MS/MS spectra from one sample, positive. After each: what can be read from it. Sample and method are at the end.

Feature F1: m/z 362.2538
51.058 5
70.912 7
125.977 6
130.123 100 (C7H16NO+)
166.123 11 (C10H16NO+)
180.138 14 (C11H18NO+)
184.133 53 (C10H18NO2+)
198.149 26 (C11H20NO2+)
202.144 45 (C10H20NO3+)
216.159 13 (C11H22NO3+)
362.255 8 (C18H36NO6+ (precursor))
Which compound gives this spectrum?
Precursor ion composition C18H36NO6+; no structure assigned. Eluted at 3.7 min.

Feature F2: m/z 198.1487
62.090 4
67.055 6 (C5H7+)
70.014 5
74.097 67 (C4H12N+)
80.082 5
81.935 5
91.054 77 (C7H7+)
98.120 4
100.076 12 (C5H10NO+ (loss of C6H10O))
113.985 5
125.002 6
168.869 5
180.138 60 (C11H18NO+ (loss of H2O))
198.148 100 (C11H20NO2+ (precursor))
Best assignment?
The ion is C11H20NO2+. Eluted at 4.1 min.

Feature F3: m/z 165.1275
67.055 12 (C5H7+ (loss of C6H10O))
79.055 6 (C6H7+ (loss of C5H10O))
81.070 26 (C6H9+ (loss of C5H8O))
83.049 2
83.930 2
85.065 2
91.055 11 (C7H7+ (loss of C4H10O))
93.070 9 (C7H9+ (loss of C4H8O))
95.086 8 (C7H11+ (loss of C4H6O))
100.024 7
105.070 27 (C8H9+ (loss of C3H8O))
107.061 3
107.086 13 (C8H11+ (loss of C3H6O))
109.065 4 (C7H9O+ (loss of C4H8))
119.086 21 (C9H11+ (loss of C2H6O))
121.101 26 (C9H13+ (loss of C2H4O))
122.955 2
123.080 3 (C8H11O+ (loss of C3H6))
123.117 3 (C9H15+ (loss of C2H2O))
124.087 9
125.071 2
142.026 3
142.967 54
147.080 14
147.117 67 (C11H15+ (loss of H2O))
148.087 8
148.120 2
165.127 100 (C11H17O+ (precursor))
Annotation?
The ion is C11H17O+. Eluted at 4.4 min.

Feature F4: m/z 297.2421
55.055 25 (C4H7+)
67.055 49 (C5H7+)
69.070 46 (C5H9+)
71.086 23 (C5H11+)
79.055 20 (C6H7+)
81.070 90 (C6H9+)
84.960 19
93.070 44 (C7H9+)
95.086 74 (C7H11+)
97.065 15 (C6H9O+)
97.101 25 (C7H13+)
99.081 22 (C6H11O+)
107.086 17 (C8H11+)
109.101 42 (C8H13+)
121.101 56 (C9H13+)
123.117 24 (C9H15+)
133.101 15 (C10H13+)
135.117 20 (C10H15+)
137.132 14 (C10H17+)
139.112 31 (C9H15O+)
147.117 16 (C11H15+)
204.933 23
222.944 8
232.928 71
243.211 15 (C18H27+ (loss of 3 H2O))
250.939 81
261.221 38 (C18H29O+ (loss of 2 H2O))
279.232 100 (C18H31O2+ (loss of H2O))
Which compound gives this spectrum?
The ion is C18H33O3+. Eluted at 5.1 min.

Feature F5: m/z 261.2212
58.891 3
67.055 7 (C5H7+)
69.070 4 (C5H9+)
79.054 13 (C6H7+)
81.070 21 (C6H9+)
83.086 5 (C6H11+)
84.960 7
91.054 6 (C7H7+)
93.070 20 (C7H9+)
95.086 22 (C7H11+)
101.969 4
105.070 8 (C8H9+)
107.086 19 (C8H11+)
121.101 23 (C9H13+)
131.085 6 (C10H11+)
133.101 4 (C10H13+)
135.117 9 (C10H15+)
145.102 9 (C11H13+)
147.117 24 (C11H15+)
149.132 9 (C11H17+)
158.956 4
161.133 6 (C12H17+)
173.133 9 (C13H17+ (loss of C5H12O))
243.211 23 (C18H27+ (loss of H2O))
244.216 6
261.221 100 (C18H29O+ (precursor))
Best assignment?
The ion is C18H29O+. Co-elutes with F4, which gives this ion as a fragment: possibly formed in the source. Eluted at 5.1 min.

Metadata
Instrument: Q Exactive
Sample: material: elaidic acid; method: C18 reverse phase, positive ESI, Q Exactive; run type: standard
Project: ONR Primary Bile acids
